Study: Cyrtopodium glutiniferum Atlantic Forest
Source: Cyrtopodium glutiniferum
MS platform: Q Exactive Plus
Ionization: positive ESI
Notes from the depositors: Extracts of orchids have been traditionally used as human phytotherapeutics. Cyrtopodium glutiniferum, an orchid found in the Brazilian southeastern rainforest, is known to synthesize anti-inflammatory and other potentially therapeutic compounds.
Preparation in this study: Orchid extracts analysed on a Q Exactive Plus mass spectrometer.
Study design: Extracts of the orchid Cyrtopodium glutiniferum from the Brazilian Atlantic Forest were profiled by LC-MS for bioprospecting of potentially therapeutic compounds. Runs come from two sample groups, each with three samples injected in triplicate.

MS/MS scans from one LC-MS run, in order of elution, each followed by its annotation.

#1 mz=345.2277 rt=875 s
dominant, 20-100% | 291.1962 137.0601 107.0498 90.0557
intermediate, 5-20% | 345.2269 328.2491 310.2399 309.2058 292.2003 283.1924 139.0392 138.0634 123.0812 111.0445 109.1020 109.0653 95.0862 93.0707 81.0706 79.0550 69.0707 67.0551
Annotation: Likely formula C18H32O6 ([M+H]+, ion C18H33O6+). Confidence 0.88.
Peaks:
  67.0551 = C5H7+
  69.0707 = C5H9+
  79.0550 = C6H7+
  81.0706 = C6H9+
  93.0707 = C7H9+
  95.0862 = C7H11+
  107.0498 = C7H7O+
  109.0653 = C7H9O+
  109.1020 = C8H13+
  111.0445 = C6H7O2+
  123.0812 = C8H11O+
  137.0601 = C8H9O2+
  139.0392 = C7H7O3+
  283.1924 = C16H27O4+ (C2H6O2 lost)
  291.1962 = C18H27O3+ (3 H2O lost)
  345.2269 = C18H33O6+ (precursor)
Structure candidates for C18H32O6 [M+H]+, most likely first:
  FA 18:2+4O, CCC(O)C1CC(O)C(C=CC(O)CCCCCCCC(=O)O)O1: 0.06
  delta14-10-PhytoF, CCC(O)C=CC1OC(C(O)CCCCCCCC(=O)O)CC1O: 0.05
  delta14-9-PhytoF, CCC(O)C=CC(O)C1CC(O)C(CCCCCCCC(=O)O)O1: 0.04
  not listed: 0.85

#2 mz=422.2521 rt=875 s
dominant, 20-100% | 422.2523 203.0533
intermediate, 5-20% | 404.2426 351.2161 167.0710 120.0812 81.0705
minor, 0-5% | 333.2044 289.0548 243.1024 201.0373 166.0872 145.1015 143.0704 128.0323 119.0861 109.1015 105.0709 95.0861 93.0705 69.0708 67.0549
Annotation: Likely formula C21H37NO6 ([M+Na]+, ion C21H37NNaO6+). Confidence 0.90.
Peaks:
  67.0549 = C5H7+
  69.0708 = C5H9+
  81.0705 = C6H9+
  93.0705 = C7H9+
  95.0861 = C7H11+
  105.0709 = C8H9+
  109.1015 = C8H13+
  119.0861 = C9H11+
  120.0812 = C8H10N+
  128.0323 = C3H7NNaO3+
  143.0704 = C7H11O3+
  145.1015 = C11H13+
  166.0872 = C9H12NO2+
  167.0710 = C9H11O3+
  201.0373 = C6H10NaO6+
  203.0533 = C6H12NaO6+
  333.2044 = C18H30NaO4+ (C3H7NO2 lost)
  351.2161 = C18H32NaO5+ (C3H5NO lost)
  404.2426 = C21H35NNaO5+ (H2O lost)
  422.2523 = C21H37NNaO6+ (precursor)

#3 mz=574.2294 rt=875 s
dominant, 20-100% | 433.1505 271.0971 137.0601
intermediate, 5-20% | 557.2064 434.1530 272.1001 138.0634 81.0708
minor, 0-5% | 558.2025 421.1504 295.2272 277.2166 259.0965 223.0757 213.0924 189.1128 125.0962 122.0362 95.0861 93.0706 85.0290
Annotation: Likely formula C29H32O11 ([M+NH4]+, ion C29H36NO11+). Confidence 0.98.
Peaks:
  81.0708 = C6H9+
  85.0290 = C4H5O2+
  137.0601 = C8H9O2+
  223.0757 = C15H11O2+
  271.0971 = C16H15O4+
  433.1505 = C22H25O9+ (C7H11NO2 lost)
  557.2064 = C29H33O11+ (NH3 lost)

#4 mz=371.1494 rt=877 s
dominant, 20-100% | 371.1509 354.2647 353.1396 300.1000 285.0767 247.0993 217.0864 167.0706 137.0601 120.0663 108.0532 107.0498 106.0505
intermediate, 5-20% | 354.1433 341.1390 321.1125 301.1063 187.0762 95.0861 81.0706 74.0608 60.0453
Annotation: Ion formula C21H23O6+; adduct and structure open. Confidence 0.99.
Peaks:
  81.0706 = C6H9+
  95.0861 = C7H11+
  107.0498 = C7H7O+
  137.0601 = C8H9O2+
  167.0706 = C9H11O3+
  187.0762 = C12H11O2+ (C9H12O4 lost)
  217.0864 = C13H13O3+ (C8H10O3 lost)
  285.0767 = C16H13O5+ (C5H10O lost)
  300.1000 = C17H16O5+•
  353.1396 = C21H21O5+ (H2O lost)
  371.1509 = C21H23O6+ (precursor)

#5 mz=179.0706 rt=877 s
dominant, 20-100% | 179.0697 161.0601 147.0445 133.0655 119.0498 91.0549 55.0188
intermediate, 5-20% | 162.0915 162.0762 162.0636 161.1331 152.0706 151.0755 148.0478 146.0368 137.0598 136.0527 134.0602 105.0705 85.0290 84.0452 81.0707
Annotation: Tentative: Coniferyl aldehyde (C10H10O3, [M+H]+), COc1cc(C=CC=O)ccc1O, or a close isomer.
Peaks:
  55.0188 = C3H3O+ (C7H8O2 lost)
  85.0290 = C4H5O2+ (C6H6O lost)
  91.0549 = C7H7+ (C3H4O3 lost)
  105.0705 = C8H9+ (C2H2O3 lost)
  119.0498 = C8H7O+ (C2H4O2 lost)
  133.0655 = C9H9O+ (CH2O2 lost)
  137.0598 = C8H9O2+ (C2H2O lost)
  147.0445 = C9H7O2+ (CH4O lost)
  151.0755 = C9H11O2+ (CO lost)
  161.0601 = C10H9O2+ (H2O lost)
  179.0697 = C10H11O3+ (precursor)

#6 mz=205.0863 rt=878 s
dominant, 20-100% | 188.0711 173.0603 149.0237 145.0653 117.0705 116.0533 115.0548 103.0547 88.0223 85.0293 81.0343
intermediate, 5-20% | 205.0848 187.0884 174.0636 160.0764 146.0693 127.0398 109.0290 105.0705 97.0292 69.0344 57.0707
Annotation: Ion formula C12H13O3+; adduct and structure open. Confidence 1.00.
Peaks:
  57.0707 = C4H9+ (C8H4O3 lost)
  69.0344 = C4H5O+ (C8H8O2 lost)
  81.0343 = C5H5O+ (C7H8O2 lost)
  85.0293 = C4H5O2+ (C8H8O lost)
  97.0292 = C5H5O2+ (C7H8O lost)
  103.0547 = C8H7+ (C4H6O3 lost)
  105.0705 = C8H9+ (C4H4O3 lost)
  109.0290 = C6H5O2+ (C6H8O lost)
  115.0548 = C9H7+ (C3H6O3 lost)
  117.0705 = C9H9+ (C3H4O3 lost)
  127.0398 = C6H7O3+ (C6H6 lost)
  145.0653 = C10H9O+ (C2H4O2 lost)
  149.0237 = C8H5O3+ (C4H8 lost)
  173.0603 = C11H9O2+ (CH4O lost)
  205.0848 = C12H13O3+ (precursor)

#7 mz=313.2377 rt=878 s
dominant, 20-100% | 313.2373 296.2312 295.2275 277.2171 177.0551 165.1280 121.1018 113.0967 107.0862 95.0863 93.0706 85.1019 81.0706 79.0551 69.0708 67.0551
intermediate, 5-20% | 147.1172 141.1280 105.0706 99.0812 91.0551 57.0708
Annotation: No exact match. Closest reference: FA 18:1;O2 ([M+H-H2O]+ 297.2424), shifted by +15.9949 (+O). That gives C18H33O4+. Most simply an extra oxygen (hydroxylated or oxidized form), position undetermined. The scaffold is a hypothesis.
Peaks:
  57.0708 = C4H9+
  67.0551 = C5H7+
  69.0708 = C5H9+
  79.0551 = C6H7+
  81.0706 = C6H9+
  85.1019 = C6H13+
  91.0551 = C7H7+
  93.0706 = C7H9+
  95.0863 = C7H11+
  99.0812 = C6H11O+
  105.0706 = C8H9+
  107.0862 = C8H11+
  113.0967 = C7H13O+
  121.1018 = C9H13+ (C9H20O4 lost)
  147.1172 = C11H15+ (C7H18O4 lost)
  165.1280 = C11H17O+ (C7H16O3 lost)
  277.2171 = C18H29O2+ (2 H2O lost)
  295.2275 = C18H31O3+ (H2O lost)
  313.2373 = C18H33O4+ (precursor)

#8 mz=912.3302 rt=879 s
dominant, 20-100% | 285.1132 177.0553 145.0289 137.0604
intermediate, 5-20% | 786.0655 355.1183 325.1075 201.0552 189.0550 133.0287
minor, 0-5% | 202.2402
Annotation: Likely formula C45H50O19 ([M+NH4]+, ion C45H54NO19+). Confidence 0.93.
Peaks:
  133.0287 = C8H5O2+
  137.0604 = C8H9O2+
  145.0289 = C9H5O2+
  177.0553 = C10H9O3+
  189.0550 = C11H9O3+
  201.0552 = C12H9O3+
  285.1132 = C17H17O4+

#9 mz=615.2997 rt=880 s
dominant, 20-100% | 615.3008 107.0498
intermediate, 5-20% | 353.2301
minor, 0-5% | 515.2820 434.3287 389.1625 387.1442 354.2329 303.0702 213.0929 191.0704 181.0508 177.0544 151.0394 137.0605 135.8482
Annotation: Unknown.

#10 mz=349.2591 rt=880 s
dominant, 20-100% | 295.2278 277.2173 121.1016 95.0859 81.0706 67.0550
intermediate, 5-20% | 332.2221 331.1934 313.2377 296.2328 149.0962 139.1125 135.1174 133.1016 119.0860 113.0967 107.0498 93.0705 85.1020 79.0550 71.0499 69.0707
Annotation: Likely formula C18H36O6 ([M+H]+, ion C18H37O6+). Confidence 0.95.
Peaks:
  67.0550 = C5H7+
  69.0707 = C5H9+
  71.0499 = C4H7O+
  79.0550 = C6H7+
  81.0706 = C6H9+
  85.1020 = C6H13+
  93.0705 = C7H9+
  95.0859 = C7H11+
  107.0498 = C7H7O+
  113.0967 = C7H13O+
  119.0860 = C9H11+
  121.1016 = C9H13+
  133.1016 = C10H13+
  135.1174 = C10H15+
  139.1125 = C9H15O+
  149.0962 = C10H13O+
  277.2173 = C18H29O2+ (H8O4 lost)
  295.2278 = C18H31O3+ (3 H2O lost)

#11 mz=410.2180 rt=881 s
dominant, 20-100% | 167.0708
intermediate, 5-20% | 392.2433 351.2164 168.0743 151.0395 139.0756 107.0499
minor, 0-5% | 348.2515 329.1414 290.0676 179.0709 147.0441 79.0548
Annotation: Likely formula C21H28O7 ([M+NH4]+, ion C21H32NO7+). Confidence 0.94.
Peaks:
  107.0499 = C7H7O+
  139.0756 = C8H11O2+
  151.0395 = C8H7O3+
  167.0708 = C9H11O3+
  179.0709 = C10H11O3+

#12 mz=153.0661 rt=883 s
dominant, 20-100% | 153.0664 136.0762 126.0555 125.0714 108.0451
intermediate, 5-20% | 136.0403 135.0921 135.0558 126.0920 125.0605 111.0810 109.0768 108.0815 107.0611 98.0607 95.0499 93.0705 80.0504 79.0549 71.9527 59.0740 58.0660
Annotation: Ion formula C7H9N2O2+; adduct and structure open. Confidence 0.99.
Peaks:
  79.0549 = C6H7+ (CH2N2O2 lost)
  80.0504 = C5H6N+ (C2H3NO2 lost)
  95.0499 = C6H7O+ (CH2N2O lost)
  98.0607 = C5H8NO+ (C2HNO lost)
  107.0611 = C6H7N2+ (CH2O2 lost)
  108.0451 = C6H6NO+ (CH3NO lost)
  109.0768 = C6H9N2+ (CO2 lost)
  125.0714 = C6H9N2O+ (CO lost)
  126.0555 = C6H8NO2+ (HCN lost)
  135.0558 = C7H7N2O+ (H2O lost)
  136.0403 = C7H6NO2+ (NH3 lost)
  153.0664 = C7H9N2O2+ (precursor)

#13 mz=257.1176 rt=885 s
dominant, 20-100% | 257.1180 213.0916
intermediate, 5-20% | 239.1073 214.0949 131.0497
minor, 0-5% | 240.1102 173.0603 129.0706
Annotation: Ion formula C16H17O3+; adduct and structure open. Confidence 1.00.
Peaks:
  131.0497 = C9H7O+ (C7H10O2 lost)
  213.0916 = C14H13O2+ (C2H4O lost)
  239.1073 = C16H15O2+ (H2O lost)
  257.1180 = C16H17O3+ (precursor)

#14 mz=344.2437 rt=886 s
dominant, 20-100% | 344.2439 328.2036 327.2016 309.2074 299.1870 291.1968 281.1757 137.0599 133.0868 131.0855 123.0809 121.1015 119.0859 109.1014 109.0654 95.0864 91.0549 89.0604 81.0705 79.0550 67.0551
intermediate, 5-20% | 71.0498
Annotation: Likely formula C18H30O5 ([M+NH4]+, ion C18H34NO5+). Confidence 0.95.
Peaks:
  67.0551 = C5H7+
  71.0498 = C4H7O+
  79.0550 = C6H7+
  81.0705 = C6H9+
  91.0549 = C7H7+
  95.0864 = C7H11+
  109.0654 = C7H9O+
  109.1014 = C8H13+
  119.0859 = C9H11+
  121.1015 = C9H13+
  123.0809 = C8H11O+
  131.0855 = C10H11+
  137.0599 = C8H9O2+
  281.1757 = C16H25O4+ (C2H9NO lost)
  291.1968 = C18H27O3+ (2 H2O + NH3 lost)
  299.1870 = C16H27O5+ (C2H7N lost)
  309.2074 = C18H29O4+ (H2O + NH3 lost)
  344.2439 = C18H34NO5+ (precursor)

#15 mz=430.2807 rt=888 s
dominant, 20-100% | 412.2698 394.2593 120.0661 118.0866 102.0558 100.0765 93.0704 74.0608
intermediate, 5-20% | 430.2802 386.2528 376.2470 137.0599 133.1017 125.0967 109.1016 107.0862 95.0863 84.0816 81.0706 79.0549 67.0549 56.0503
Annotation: Likely formula C22H39NO7 ([M+H]+, ion C22H40NO7+). Confidence 0.92.
Peaks:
  56.0503 = C3H6N+
  67.0549 = C5H7+
  74.0608 = C3H8NO+
  79.0549 = C6H7+
  81.0706 = C6H9+
  84.0816 = C5H10N+
  93.0704 = C7H9+
  95.0863 = C7H11+
  100.0765 = C5H10NO+
  102.0558 = C4H8NO2+
  107.0862 = C8H11+
  109.1016 = C8H13+
  118.0866 = C5H12NO2+
  120.0661 = C4H10NO3+
  125.0967 = C8H13O+
  133.1017 = C10H13+
  137.0599 = C8H9O2+
  430.2802 = C22H40NO7+ (precursor)

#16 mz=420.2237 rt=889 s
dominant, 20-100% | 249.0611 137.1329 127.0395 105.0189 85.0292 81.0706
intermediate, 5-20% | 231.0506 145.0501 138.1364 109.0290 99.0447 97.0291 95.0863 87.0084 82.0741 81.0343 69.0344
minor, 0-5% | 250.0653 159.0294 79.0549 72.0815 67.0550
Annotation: Likely formula C19H30O9 ([M+NH4]+, ion C19H34NO9+). Confidence 0.97.
Peaks:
  69.0344 = C4H5O+
  81.0343 = C5H5O+
  81.0706 = C6H9+
  85.0292 = C4H5O2+
  87.0084 = C3H3O3+
  95.0863 = C7H11+
  97.0291 = C5H5O2+
  99.0447 = C5H7O2+
  105.0189 = C3H5O4+
  109.0290 = C6H5O2+
  127.0395 = C6H7O3+
  137.1329 = C10H17+
  145.0501 = C6H9O4+
  159.0294 = C6H7O5+
  231.0506 = C9H11O7+ (C10H23NO2 lost)
  249.0611 = C9H13O8+ (C10H21NO lost)
Structure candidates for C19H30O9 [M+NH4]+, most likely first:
  C=CC(C)(CCC=C(C)C)OC1OC(COC(=O)CC(=O)O)C(O)C(O)C1O: 0.44
  CC(C)=CCCC(C)=CCOC1OC(COC(=O)CC(=O)O)C(O)C(O)C1O: 0.33
  not listed: 0.23

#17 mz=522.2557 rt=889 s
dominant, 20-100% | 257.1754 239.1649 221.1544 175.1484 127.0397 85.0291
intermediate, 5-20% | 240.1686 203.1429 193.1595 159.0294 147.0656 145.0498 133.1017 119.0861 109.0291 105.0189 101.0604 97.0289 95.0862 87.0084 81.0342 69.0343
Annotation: Likely formula C23H36O12 ([M+NH4]+, ion C23H40NO12+). Confidence 0.99.
Peaks:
  69.0343 = C4H5O+
  81.0342 = C5H5O+
  85.0291 = C4H5O2+
  87.0084 = C3H3O3+
  95.0862 = C7H11+
  97.0289 = C5H5O2+
  101.0604 = C5H9O2+
  105.0189 = C3H5O4+
  109.0291 = C6H5O2+
  119.0861 = C9H11+
  127.0397 = C6H7O3+
  133.1017 = C10H13+
  145.0498 = C6H9O4+
  147.0656 = C6H11O4+
  159.0294 = C6H7O5+
  175.1484 = C13H19+
  193.1595 = C13H21O+
  221.1544 = C14H21O2+
  239.1649 = C14H23O3+
  257.1754 = C14H25O4+

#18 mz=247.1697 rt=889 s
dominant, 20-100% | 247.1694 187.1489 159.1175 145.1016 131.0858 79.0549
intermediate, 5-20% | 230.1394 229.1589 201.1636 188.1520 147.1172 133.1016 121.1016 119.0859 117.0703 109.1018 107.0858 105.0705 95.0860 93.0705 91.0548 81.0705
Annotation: Ion formula C16H23O2+; adduct and structure open. Confidence 1.00.
Peaks:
  79.0549 = C6H7+ (C10H16O2 lost)
  81.0705 = C6H9+ (C10H14O2 lost)
  91.0548 = C7H7+ (C9H16O2 lost)
  93.0705 = C7H9+ (C9H14O2 lost)
  95.0860 = C7H11+ (C9H12O2 lost)
  105.0705 = C8H9+ (C8H14O2 lost)
  107.0858 = C8H11+ (C8H12O2 lost)
  109.1018 = C8H13+ (C8H10O2 lost)
  117.0703 = C9H9+ (C7H14O2 lost)
  119.0859 = C9H11+ (C7H12O2 lost)
  121.1016 = C9H13+ (C7H10O2 lost)
  131.0858 = C10H11+ (C6H12O2 lost)
  133.1016 = C10H13+ (C6H10O2 lost)
  145.1016 = C11H13+ (C5H10O2 lost)
  147.1172 = C11H15+ (C5H8O2 lost)
  159.1175 = C12H15+ (C4H8O2 lost)
  187.1489 = C14H19+ (C2H4O2 lost)
  247.1694 = C16H23O2+ (precursor)

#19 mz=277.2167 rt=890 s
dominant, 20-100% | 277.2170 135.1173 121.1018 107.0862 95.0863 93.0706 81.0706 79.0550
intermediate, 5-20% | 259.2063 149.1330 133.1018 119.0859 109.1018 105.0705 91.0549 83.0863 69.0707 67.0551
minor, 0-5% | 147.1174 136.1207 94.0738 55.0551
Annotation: Ion formula C18H29O2+; adduct and structure open. Confidence 1.00.
Peaks:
  55.0551 = C4H7+
  67.0551 = C5H7+
  69.0707 = C5H9+
  79.0550 = C6H7+ (C12H22O2 lost)
  81.0706 = C6H9+ (C12H20O2 lost)
  83.0863 = C6H11+ (C12H18O2 lost)
  91.0549 = C7H7+ (C11H22O2 lost)
  93.0706 = C7H9+ (C11H20O2 lost)
  95.0863 = C7H11+ (C11H18O2 lost)
  105.0705 = C8H9+ (C10H20O2 lost)
  107.0862 = C8H11+ (C10H18O2 lost)
  109.1018 = C8H13+ (C10H16O2 lost)
  119.0859 = C9H11+ (C9H18O2 lost)
  121.1018 = C9H13+ (C9H16O2 lost)
  133.1018 = C10H13+ (C8H16O2 lost)
  135.1173 = C10H15+ (C8H14O2 lost)
  147.1174 = C11H15+ (C7H14O2 lost)
  149.1330 = C11H17+ (C7H12O2 lost)
  259.2063 = C18H27O+ (H2O lost)
  277.2170 = C18H29O2+ (precursor)

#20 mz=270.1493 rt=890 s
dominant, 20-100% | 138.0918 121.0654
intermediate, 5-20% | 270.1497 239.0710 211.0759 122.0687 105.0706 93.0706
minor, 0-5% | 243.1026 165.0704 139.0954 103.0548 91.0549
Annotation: Lipid FA 9:4 amide of tyramine (C17H19NO2, [M+H]+), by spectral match.
Peaks:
  91.0549 = C7H7+ (C10H13NO2 lost)
  93.0706 = C7H9+ (C10H11NO2 lost)
  103.0548 = C8H7+ (C9H13NO2 lost)
  105.0706 = C8H9+ (C9H11NO2 lost)
  121.0654 = C8H9O+ (C9H11NO lost)
  138.0918 = C8H12NO+ (C9H8O lost)
  270.1497 = C17H20NO2+ (precursor)
